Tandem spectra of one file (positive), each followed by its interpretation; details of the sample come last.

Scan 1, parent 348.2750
[81.070,44] <C6H9+>,
[85.065,36] <C5H9O+>,
[95.049,26] <C6H7O+>,
[95.086,35] <C7H11+>,
[113.060,75] <C6H9O2+>,
[115.076,9] <C6H11O2+>,
[127.076,53] <C7H11O2+>,
[131.071,11] <C6H11O3+>,
[137.133,15] <C10H17+>,
[145.086,27] <C7H13O3+>,
[155.143,9] <C10H19O+>,
[249.186,24] <C16H25O2+ (loss of C2H13NO3)>,
[267.196,100] <C16H27O3+ (loss of C2H11NO2)>,
[281.211,14] <C17H29O3+ (loss of CH9NO2)>
C18H38NO5+; most likely C18H34O5 as [M+NH4]+. No structure assigned. Estimated probability 0.94. Observed at 10.3 min.

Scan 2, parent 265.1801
[85.101,8] <C6H13+>,
[89.060,14],
[90.063,8],
[95.086,8] <C7H11+>,
[107.071,22] <C4H11O3+>,
[107.086,5] <C8H11+>,
[108.074,9],
[109.101,6] <C8H13+>,
[121.102,6] <C9H13+>,
[128.954,10],
[135.117,5] <C10H15+>,
[209.118,14] <C12H17O3+ (loss of C4H8)>,
[247.170,6] <C16H23O2+ (loss of H2O)>,
[265.180,100] <precursor>
Composition C16H25O3+; not identified further. Estimated probability 0.97. Observed at 10.3 min.

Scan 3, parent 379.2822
[85.101,2] <C6H13+>,
[89.060,5],
[133.086,2],
[163.075,2],
[317.304,4],
[319.226,4] <C18H32NaO3+ (loss of C3H8O)>,
[321.240,38] <C18H34NaO3+ (loss of C3H6O)>,
[338.142,3],
[361.272,2] <C21H38NaO3+ (loss of H2O)>,
[379.283,100] <precursor>
C21H40NaO4+; most likely C21H40O4 as [M+Na]+. No structure assigned. Likely class: Fatty Acyls. Estimated probability 0.98. Observed at 10.3 min.
Chance of each structure for C21H40O4 [M+Na]+: 1-hydroxypropyl (Z,12R)-12-hydroxyoctadec-9-enoate, CCCCCCC(O)CC=CCCCCCCCC(=O)OC(O)CC (0.26); 8-(2,2-dimethyl-5-octyl-1,3-dioxolan-4-yl)octanoic acid, CCCCCCCCC1OC(C)(C)OC1CCCCCCCC(=O)O (0.12); 3-hydroxypropyl 8-(3-octyloxiran-2-yl)octanoate, CCCCCCCCC1OC1CCCCCCCC(=O)OCCCO (0.06); 1-methoxyethyl (Z,12R)-12-hydroxyoctadec-9-enoate, CCCCCCC(O)CC=CCCCCCCCC(=O)OC(C)OC (0.04); none of these (0.52)

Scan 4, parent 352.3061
[85.101,22] <C6H13+>,
[89.060,100],
[107.070,5] <C4H11O3+>,
[133.086,41],
[151.097,5] <C6H15O4+>,
[177.112,10],
[195.123,35] <C8H19O5+>,
[229.217,6],
[335.280,56] <C18H39O5+ (loss of NH3)>
C18H42NO5+; most likely C18H38O5 as [M+NH4]+. No structure assigned. Likely class: Organooxygen compounds. Estimated probability 0.99. Observed at 10.3 min.
Chance of each structure for C18H38O5 [M+NH4]+: 2-[2-[2-(2-decoxyethoxy)ethoxy]ethoxy]ethanol, CCCCCCCCCCOCCOCCOCCOCCO (0.37); 2-[2-[2-[2-(8-methylnonoxy)ethoxy]ethoxy]ethoxy]ethanol, CC(C)CCCCCCCOCCOCCOCCOCCO (0.05); none of these (0.58)

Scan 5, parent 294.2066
[161.096,25] <C11H13O+>,
[165.055,12] <C9H9O3+>,
[175.112,7] <C12H15O+>,
[179.107,5] <C11H15O2+>,
[203.107,40],
[221.118,100] <C13H17O3+ (loss of C4H11N)>,
[277.180,5] <C17H25O3+ (loss of NH3)>
Composition C17H28NO3+; not identified further. Estimated probability 1.00. Observed at 10.4 min.

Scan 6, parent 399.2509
[83.086,25] <C6H11+>,
[98.984,17] <H4O4P+>,
[101.096,25] <C6H13O+ (piece *CCOCCCC)>,
[125.000,6] <C2H6O4P+>,
[143.010,17] <C2H8O5P+>,
[199.073,100] <C6H16O5P+>,
[299.162,43] <C12H28O6P+ (piece *OP(=O)(OCCOCCCC)OCCOCCCC)>,
[399.251,7] <precursor>
Level 2: Tri(butoxyethyl)phosphate | C18H39O7P | [M+H]+ | CCCCOCCOP(=O)(OCCOCCCC)OCCOCCCC. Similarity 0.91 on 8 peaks. Observed at 10.4 min.

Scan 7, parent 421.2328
[141.089,2] <C6H14NaO2+>,
[146.982,29] <C2H5NaO4P+>,
[203.044,5] <C6H13NaO4P+>,
[221.055,10] <C6H15NaO5P+>,
[321.144,27] <C12H27NaO6P+>,
[421.233,100] <precursor>
C18H39NaO7P+; most likely C18H39O7P as [M+Na]+. No structure assigned. Estimated probability 1.00. Observed at 10.4 min.
Chance of each structure for C18H39O7P [M+Na]+: Tri(butoxyethyl)phosphate, CCCCOCCOP(=O)(OCCOCCCC)OCCOCCCC (0.17); none of these (0.83)

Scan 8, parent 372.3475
[81.070,61] <C6H9+>,
[83.086,85] <C6H11+>,
[90.977,68],
[95.086,75] <C7H11+>,
[97.101,100] <C7H13+>,
[109.101,45] <C8H13+>,
[111.117,60] <C8H15+>,
[123.117,41] <C9H15+>,
[319.300,72] <C22H39O+ (loss of 2 H2O + NH3)>,
[331.187,35],
[331.224,67],
[336.327,25] <C22H42NO+ (loss of 2 H2O)>,
[354.337,49] <C22H44NO2+ (loss of H2O)>,
[355.322,37] <C22H43O3+ (loss of NH3)>
Composition C22H46NO3+; not identified further. Estimated probability 1.00. Observed at 10.5 min.

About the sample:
Source given for the study: environmental samples
Instrument: Q Exactive
Material: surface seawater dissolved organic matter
Setting: pier surface seawater
Extract: solid phase extraction (PPL)
Dataset: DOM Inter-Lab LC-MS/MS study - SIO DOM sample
